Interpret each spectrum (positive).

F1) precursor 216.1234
99.0442 6 C5H7O2+
100.0758 42 C5H10NO+
126.0917 65 C7H12NO+ loss of C3H6O3
141.0550 9 C7H9O3+ loss of C3H9NO
143.0706 9 C7H11O3+ loss of C3H7NO
144.0812 8 C10H10N+ loss of H8O4
170.1178 100 C9H16NO2+ loss of CH2O2
171.1211 9
183.1020 21
198.1130 14 C10H16NO3+ loss of H2O
Call: Ion formula C10H18NO4+; adduct and structure open. (p = 1.00). Retention 2.0 min.

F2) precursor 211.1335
95.0493 55 C6H7O+
99.0442 100 C5H7O2+
109.0650 28 C7H9O+
135.0807 15 C9H11O+ loss of C3H8O2
150.0916 83
153.0913 20 C9H13O2+ loss of C3H6O
168.1021 21
169.1225 26 C10H17O2+ loss of C2H2O
176.0710 20
193.1342 22
Call: Ion C12H19O3+, likely [M+H]+ of C12H18O3; structure open. (p = 0.92). Retention 2.1 min.

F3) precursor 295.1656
55.0548 5 C4H7+
59.0496 1
83.0493 2 C5H7O+
95.0604 2 C5H7N2+
101.0598 8 C5H9O2+
133.0763 3 C8H9N2+
177.1025 2 C10H13N2O+
195.1133 27 C10H15N2O2+
196.1168 3
295.1654 100 precursor
Call: Ion formula C15H23N2O4+; adduct and structure open. (p = 1.00). Retention 2.1 min.

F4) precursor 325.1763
55.0548 9 C4H7+
89.0599 9 C4H9O2+
101.0599 15 C5H9O2+
161.1075 12 C10H13N2+
207.1133 50 C11H15N2O2+
208.1169 6
225.1237 11 C11H17N2O3+
307.1656 29 C16H23N2O4+ loss of H2O
308.1690 6
325.1763 100 precursor
Call: Best ion formula, uncertain: C16H25N2O5+. (p = 0.81). Retention 2.3 min.

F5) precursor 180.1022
55.0548 21 C4H7+
80.0497 70 C5H6N+
95.0492 22 C6H7O+ loss of C4H7NO
99.0442 25 C5H7O2+ loss of C5H7N
101.0599 37 C5H9O2+ loss of C5H5N
111.9686 29
121.0651 21 C8H9O+ loss of C2H5NO
135.0808 42 C9H11O+ loss of CH3NO
163.0756 100 C10H11O2+ loss of NH3
180.1023 82 precursor
Call: Ion formula C10H14NO2+; adduct and structure open. (p = 0.98). Retention 2.3 min.

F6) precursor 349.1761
55.0547 5 C4H7+
70.0654 6 C4H8N+
101.0600 9 C5H9O2+
116.0709 16 C5H10NO2+
122.0712 6
182.0816 16 C9H12NO3+
207.1135 7 C11H15N2O2+
231.1131 26 C13H15N2O2+
249.1239 8 C13H17N2O3+
349.1760 100 precursor
Call: Ion C18H25N2O5+, likely [M+H]+ of C18H24N2O5; structure open. (p = 0.85). Retention 2.3 min.
Candidates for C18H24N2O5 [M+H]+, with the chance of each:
- Enalaprilat, CC(NC(CCc1ccccc1)C(=O)O)C(=O)N1CCCC1C(=O)O: 0.44
- Funebrine, CC1OC(=O)C(N=Cc2ccc(CO)n2C2C(=O)OC(C)C2C)C1C: 0.06
- CCCC(=O)NC(Cc1ccc(O)cc1)C(=O)N1CCCC1C(=O)O (in silico): 0.05
- something else: 0.45

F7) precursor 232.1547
111.0807 47 C7H11O+
125.0601 47 C7H9O2+
139.0758 100 C8H11O2+ loss of C3H11NO2
157.0862 26 C8H13O3+ loss of C3H9NO
167.0706 68
170.1180 29 C9H16NO2+ loss of C2H6O2
172.1334 25 C9H18NO2+ loss of C2H4O2
179.1069 23 C11H15O2+ loss of 2 H2O + NH3
199.0970 30
217.1074 32
Call: Ion formula C11H22NO4+; adduct and structure open. (p = 1.00). Retention 2.3 min.

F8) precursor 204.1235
81.0701 16 C6H9+
95.0857 15 C7H11+
105.0701 13 C8H9+ loss of CH9NO4
109.0650 48 C7H9O+ loss of C2H9NO3
123.0807 97 C8H11O+ loss of CH7NO3
141.0913 28 C8H13O2+ loss of CH5NO2
151.0756 83 C9H11O2+ loss of 2 H2O + NH3
169.0862 100 C9H13O3+ loss of H2O + NH3
170.0896 10
187.0969 74 C9H15O4+ loss of NH3
Call: Ion formula C9H18NO4+; adduct and structure open. (p = 1.00). Retention 2.3 min.

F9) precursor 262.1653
70.0655 73
81.0701 42 C6H9+
101.0599 42 C5H9O2+
116.0708 77
120.0811 69
147.0920 37
167.1069 61 C10H15O2+ loss of C2H9NO3
209.1176 100 C12H17O3+ loss of 2 H2O + NH3
227.1280 87 C12H19O4+ loss of H2O + NH3
245.1387 92 C12H21O5+ loss of NH3
Call: Ion formula C12H24NO5+; adduct and structure open. (p = 1.00). Retention 2.4 min.

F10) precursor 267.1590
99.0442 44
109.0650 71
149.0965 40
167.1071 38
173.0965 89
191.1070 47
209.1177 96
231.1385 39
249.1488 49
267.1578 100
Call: No annotation. Retention 2.4 min.

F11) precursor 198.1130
84.0445 27 C4H6NO+
93.0700 33 C7H9+
128.9511 18
135.0808 49 C9H11O+ loss of CH5NO2
136.0762 20 C8H10NO+ loss of C2H6O2
139.0758 20 C8H11O2+ loss of C2H5NO
152.1072 100 C9H14NO+ loss of CH2O2
153.0912 48 C9H13O2+ loss of CH3NO
180.1022 57 C10H14NO2+ loss of H2O
181.0863 41 C10H13O3+ loss of NH3
Call: Ion formula C10H16NO3+; adduct and structure open. (p = 0.99). Retention 2.4 min.

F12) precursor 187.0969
79.0545 14 C6H7+
81.0701 27 C6H9+
95.0856 38 C7H11+ loss of C2H4O4
105.0700 12 C8H9+ loss of CH6O4
123.0807 100 C8H11O+ loss of CH2O2 + H2O
124.0840 9
141.0914 16 C8H13O2+ loss of CH2O2
151.0756 19 C9H11O2+ loss of 2 H2O
169.0861 7 C9H13O3+ loss of H2O
187.0968 7 precursor
Call: Ion formula C9H15O4+; adduct and structure open. (p = 1.00). Retention 2.5 min.

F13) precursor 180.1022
55.0548 32 C4H7+
80.0497 98 C5H6N+
83.0493 16 C5H7O+ loss of C5H7NO
101.0599 51 C5H9O2+ loss of C5H5N
111.9686 32
121.0287 17 C7H5O2+ loss of C3H9N
121.1015 20 C9H13+ loss of CHNO2
135.0808 15 C9H11O+ loss of CH3NO
135.0920 25
180.1022 100 precursor
Call: Ion formula C10H14NO2+; adduct and structure open. (p = 0.99). Retention 2.5 min.
Candidates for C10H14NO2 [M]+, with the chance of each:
- carboxybutylpyridinium, O=C(O)CCCC[n+]1ccccc1: 0.12
- something else: 0.88

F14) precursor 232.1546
107.0858 43 C8H11+
133.1015 28 C10H13+ loss of CH9NO4
137.0966 28 C9H13O+ loss of C2H9NO3
151.1120 59 C10H15O+ loss of CH7NO3
153.0913 44 C9H13O2+ loss of C2H9NO2
161.0964 23 C11H13O+ loss of H9NO3
179.1070 100 C11H15O2+ loss of 2 H2O + NH3
180.1101 21
197.1178 99 C11H17O3+ loss of H2O + NH3
215.1279 41 C11H19O4+ loss of NH3
Call: Ion C11H22NO4+, likely [M+NH4]+ of C11H18O4; structure open. (p = 0.96). Retention 2.5 min.

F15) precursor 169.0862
67.0546 13 C5H7+
79.0545 34 C6H7+ loss of C3H6O3
81.0701 56 C6H9+ loss of C3H4O3
95.0856 100 C7H11+ loss of C2H2O3
105.0701 24 C8H9+ loss of CH2O2 + H2O
109.0650 24 C7H9O+ loss of C2H4O2
111.0807 12 C7H11O+ loss of C2H2O2
123.0807 97 C8H11O+ loss of CH2O2
151.0756 19 C9H11O2+ loss of H2O
169.0861 12 precursor
Call: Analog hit: Terrein | CCCC1CC(=O)C(=O)C1=O | [M+H]+ | delta +14.0157 | +CH2. 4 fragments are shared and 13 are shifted. Formula C9H12O3, [M+H]+. Probably one more CH2 (methylated form or homolog); the site is not known. The scaffold is a hypothesis. Retention 2.5 min.

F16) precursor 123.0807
64.9277 6
67.0546 24 C5H7+ loss of C3H4O
79.0545 40 C6H7+ loss of C2H4O
80.0499 8
81.0701 23 C6H9+ loss of C2H2O
95.0492 6 C6H7O+ loss of C2H4
95.0856 40 C7H11+ loss of CO
96.0445 12
105.0700 19 C8H9+ loss of H2O
123.0807 100 precursor
Call: Ion formula C8H11O+; adduct and structure open. (p = 1.00). Retention 2.5 min.

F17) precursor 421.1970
70.0656 7 C4H8N+
84.0809 9 C5H10N+
86.0965 8 C5H12N+
97.0649 4 C6H9O+
101.0600 5 C5H9O2+
151.0393 7 C8H7O3+
273.1237 10 C15H17N2O3+
321.1451 5 C16H21N2O5+
375.1918 15 C20H27N2O5+ loss of CH2O2
421.1973 100 precursor
Call: Best ion formula, uncertain: C21H29N2O7+. (p = 0.63). Retention 2.5 min.

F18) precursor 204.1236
79.0545 10 C6H7+
81.0701 21 C6H9+
95.0856 18 C7H11+
123.0807 100 C8H11O+ loss of CH7NO3
124.0841 11
141.0914 36 C8H13O2+ loss of CH5NO2
151.0756 32 C9H11O2+ loss of 2 H2O + NH3
169.0862 45 C9H13O3+ loss of H2O + NH3
187.0970 79 C9H15O4+ loss of NH3
188.1004 8
Call: Ion C9H18NO4+, likely [M+NH4]+ of C9H14O4; structure open. (p = 0.98). Retention 2.5 min.

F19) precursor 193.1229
91.0543 9 C7H7+
105.0701 14 C8H9+ loss of C4H8O2
107.0857 17 C8H11+ loss of C4H6O2
131.0859 10 C10H11+ loss of C2H6O2
133.1015 100 C10H13+ loss of C2H4O2
134.1048 12
135.0443 14 C8H7O2+ loss of C4H10
147.1171 52 C11H15+ loss of CH2O2
175.1122 14 C12H15O+ loss of H2O
193.1229 25 precursor
Call: Ion formula C12H17O2+; adduct and structure open. (p = 1.00). Retention 2.6 min.
Candidates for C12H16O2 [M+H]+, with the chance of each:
- CC(=O)OC1CC2CC1C1CC=CC21: 0.11
- C=C(C)C1C=CC2(C)OC(=O)CC2C1: 0.06
- something else: 0.83

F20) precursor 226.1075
71.0495 31 C4H7O+
99.0442 75 C5H7O2+
109.1014 31 C8H13+
121.1015 56 C9H13+
123.0807 79 C8H11O+
149.0964 30 C10H13O+ loss of CH3NO3
166.0865 68 C9H12NO2+ loss of C2H4O2
180.1023 100 C10H14NO2+ loss of CH2O2
194.1182 37
209.1541 35
Call: Ion C11H16NO4+, likely [M+H]+ of C11H15NO4; structure open. (p = 0.86). Retention 2.6 min.

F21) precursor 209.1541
71.0495 42 C4H7O+
93.0700 33 C7H9+
99.0442 58 C5H7O2+
99.0806 53 C6H11O+
121.1015 39 C9H13+ loss of C4H8O2
123.0807 100 C8H11O+ loss of C5H10O
125.0964 40 C8H13O+ loss of C5H8O
133.1015 64 C10H13+ loss of C3H8O2
149.0599 30
151.1120 69 C10H15O+ loss of C3H6O
Call: Level 4: C13H21O2+. Retention 2.7 min.

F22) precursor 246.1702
95.0856 21 C7H11+
123.0807 11 C8H11O+
125.0600 20 C7H9O2+
147.1171 7 C11H15+ loss of CH9NO4
165.1277 10 C11H17O+ loss of CH7NO3
169.0863 7 C9H13O3+ loss of C3H11NO
175.1119 8 C12H15O+ loss of H9NO3
193.1228 38 C12H17O2+ loss of 2 H2O + NH3
211.1333 100 C12H19O3+ loss of H2O + NH3
212.1367 12
Call: Ion formula C12H24NO4+; adduct and structure open. (p = 1.00). Retention 2.8 min.

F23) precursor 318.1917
93.0700 14 C7H9+
99.0442 38 C5H7O2+
101.0599 27 C5H9O2+
121.1014 23 C9H13+
183.1019 23 C10H15O3+
225.1124 15 C12H17O4+ loss of C3H11NO2
247.1329 21 C15H19O3+ loss of H9NO3
265.1436 100 C15H21O4+ loss of 2 H2O + NH3
266.1468 20
283.1543 35 C15H23O5+ loss of H2O + NH3
Call: Ion C15H28NO6+, likely [M+NH4]+ of C15H24O6; structure open. (p = 0.98). Retention 2.8 min.

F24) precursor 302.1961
83.0493 22 C5H7O+
99.0441 38 C5H7O2+
101.0599 13 C5H9O2+
109.0650 9 C7H9O+
127.0756 100 C7H11O2+
137.0601 13 C8H9O2+
167.1069 14 C10H15O2+
231.1381 15 C15H19O2+ loss of H9NO3
249.1487 14 C15H21O3+ loss of 2 H2O + NH3
267.1594 15 C15H23O4+ loss of H2O + NH3
Call: Ion C15H28NO5+, likely [M+NH4]+ of C15H24O5; structure open. (p = 0.98). Retention 2.8 min.
Candidates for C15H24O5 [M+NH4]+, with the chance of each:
- 14-hydroxypentadecane-2,5,8,11-tetrone, CC(=O)CCC(=O)CCC(=O)CCC(=O)CCC(C)O: 0.15
- something else: 0.85

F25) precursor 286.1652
81.0700 11 C6H9+
95.0856 28 C7H11+
123.0807 41 C8H11O+
129.0549 16 C6H9O3+
141.0914 100 C8H13O2+
142.0948 8
187.1234 9
251.1279 10 C14H19O4+ loss of H2O + NH3
267.1706 12
269.1389 7 C14H21O5+ loss of NH3
Call: Ion C14H24NO5+, likely [M+NH4]+ of C14H20O5; structure open. (p = 0.98). Retention 2.8 min.
Candidates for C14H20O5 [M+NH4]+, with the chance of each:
- CC1(C2CCC(C3(C)CCC(=O)O3)O2)CCC(=O)O1: 0.10
- something else: 0.90

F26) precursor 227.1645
71.0494 17 C4H7O+
99.0441 12 C5H7O2+
99.0805 20 C6H11O+
109.1013 100 C8H13+
123.0806 27 C8H11O+
127.1120 28 C8H15O+
133.1014 11 C10H13+ loss of C3H10O3
151.1119 50 C10H15O+ loss of C3H8O2
191.1433 14 C13H19O+ loss of 2 H2O
209.1539 24 C13H21O2+ loss of H2O
Call: Ion formula C13H23O3+; adduct and structure open. (p = 1.00). Retention 2.8 min.

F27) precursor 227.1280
97.1013 35 C7H13+
107.0857 19 C8H11+
109.1014 59 C8H13+
123.0807 24 C8H11O+
125.0964 62 C8H13O+
127.1120 20 C8H15O+
151.1120 26 C10H15O+ loss of C2H4O3
189.1126 22 C9H17O4+ loss of C3H2
209.1540 21
227.1280 100 precursor
Call: Ion formula C12H19O4+; adduct and structure open. (p = 1.00). Retention 2.9 min.

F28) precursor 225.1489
71.0495 32 C4H7O+
93.0700 37 C7H9+
99.0442 67 C5H7O2+
109.1014 37 C8H13+
123.0807 39 C8H11O+
125.0964 41 C8H13O+
137.0965 31 C9H13O+ loss of C4H8O2
149.0964 48 C10H13O+ loss of C3H8O2
180.1023 61
207.1384 100 C13H19O2+ loss of H2O
Call: Ion C13H21O3+, likely [M+H]+ of C13H20O3; structure open. (p = 0.93). Retention 3.0 min.

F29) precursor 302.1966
97.0649 14 C6H9O+
99.0441 9 C5H7O2+
101.0598 8 C5H9O2+
167.1069 11 C10H15O2+
191.1070 8 C12H15O2+
209.1176 77 C12H17O3+ loss of C3H11NO2
210.1210 11
249.1487 24 C15H21O3+ loss of 2 H2O + NH3
267.1593 100 C15H23O4+ loss of H2O + NH3
268.1627 18
Call: Ion C15H28NO5+, likely [M+NH4]+ of C15H24O5; structure open. (p = 0.98). Retention 3.0 min.

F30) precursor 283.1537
71.0495 28 C4H7O+
95.0856 13 C7H11+
97.0650 25 C6H9O+
99.0442 100 C5H7O2+
125.0600 15 C7H9O2+
139.0758 42 C8H11O2+
165.0912 15 C10H13O2+
184.1126 19
267.1228 16 C14H19O5+ loss of CH4
283.1534 40 precursor
Call: Best ion formula, uncertain: C15H23O5+. May be an in-source fragment. (p = 0.64). Retention 3.0 min.

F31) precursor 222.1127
58.0656 36 C3H8N+
99.0806 20 C6H11O+
119.0495 40 C8H7O+
120.0811 81 C8H10N+
123.0807 100 C8H11O+ loss of C4H5NO2
141.9590 21
165.0913 64 C10H13O2+ loss of C2H3NO
166.0865 35 C9H12NO2+ loss of C3H4O
178.1229 45 C11H16NO+ loss of CO2
222.1127 75 precursor
Call: Ion formula C12H16NO3+; adduct and structure open. (p = 1.00). Retention 3.0 min.

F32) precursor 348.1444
95.0492 16 C6H7O+
99.0441 19 C5H7O2+
109.0650 18 C7H9O+
123.0444 23 C7H7O2+
147.0444 39 C9H7O2+
149.0600 43 C9H9O2+
277.0864 26 C18H13O3+ loss of H9NO3
295.0969 100 C18H15O4+ loss of 2 H2O + NH3
296.1003 24
313.1074 21 C18H17O5+ loss of H2O + NH3
Call: Ion C18H22NO6+, likely [M+NH4]+ of C18H18O6; structure open. (p = 0.98). Retention 3.0 min.

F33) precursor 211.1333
81.0701 40 C6H9+
83.0858 25 C6H11+
91.0543 26 C7H7+
105.0701 32 C8H9+
107.0857 25 C8H11+
119.0859 37 C9H11+ loss of C3H8O3
123.1171 34 C9H15+ loss of C3H4O3
126.0916 33
147.1172 100 C11H15+ loss of CH2O2 + H2O
157.1013 29 C12H13+ loss of 3 H2O
Call: Ion formula C12H19O3+; adduct and structure open. (p = 1.00). Retention 3.1 min.

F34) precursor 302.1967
86.0238 14 C3H4NO2+
99.0442 9 C5H7O2+
112.1123 11 C7H14N+
132.0295 100 C4H6NO4+
142.0866 17 C7H12NO2+
188.0922 31 C8H14NO4+
229.1339 11
256.1909 23 C14H26NO3+ loss of CH2O2
257.1287 68
285.1234 11
Call: Ion C15H28NO5+, likely [M+H]+ of C15H27NO5; structure open. Class: Carboxylic acids and derivatives. (p = 0.96). Retention 3.2 min.

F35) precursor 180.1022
99.0442 18 C5H7O2+ loss of C5H7N
111.9685 8
112.9670 4
120.0810 10 C8H10N+ loss of C2H4O2
134.0968 73 C9H12N+ loss of CH2O2
135.1001 6
138.0917 4 C8H12NO+ loss of C2H2O
162.0915 59 C10H12NO+ loss of H2O
163.0947 6
180.1022 100 precursor
Call: Ion formula C10H14NO2+; adduct and structure open. (p = 1.00). Retention 3.3 min.

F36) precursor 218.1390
55.0548 18 C4H7+
83.0857 44 C6H11+
95.0858 17 C7H11+
101.0961 13 C6H13O+
113.0963 61 C7H13O+
123.0808 23 C8H11O+ loss of C2H9NO3
141.0914 100 C8H13O2+ loss of C2H7NO2
183.1018 15 C10H15O3+ loss of H2O + NH3
200.1286 15 C10H18NO3+ loss of H2O
201.1127 30 C10H17O4+ loss of NH3
Call: Ion formula C10H20NO4+; adduct and structure open. (p = 1.00). Retention 3.3 min.

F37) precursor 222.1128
58.0657 67 C3H8N+
91.0542 14 C7H7+
93.0700 17 C7H9+
113.9640 31
119.0494 55 C8H7O+
141.9589 32
159.9693 20
165.0549 34 C9H9O3+ loss of C3H7N
178.1230 53 C11H16NO+ loss of CO2
222.1127 100 precursor
Call: Ion formula C12H16NO3+; adduct and structure open. (p = 1.00). Retention 3.4 min.

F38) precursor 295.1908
95.0857 67 C7H11+
101.0599 90 C5H9O2+
107.0858 77 C8H11+
109.0650 100 C7H9O+
125.0599 69 C7H9O2+
125.0963 69 C8H13O+
167.1068 72 C10H15O2+
171.1381 79 C10H19O2+
195.1020 66 C11H15O3+
209.1176 79 C12H17O3+ loss of C5H10O
Call: Ion C17H27O4+, likely [M+H]+ of C17H26O4; structure open. (p = 0.89). Retention 3.4 min.

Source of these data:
Organism or sample type: Homo sapiens
MS platform: Q Exactive
Study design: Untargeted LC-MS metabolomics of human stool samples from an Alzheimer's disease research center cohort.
Material: stool
Data set: U19 Stanford ADRC Samples
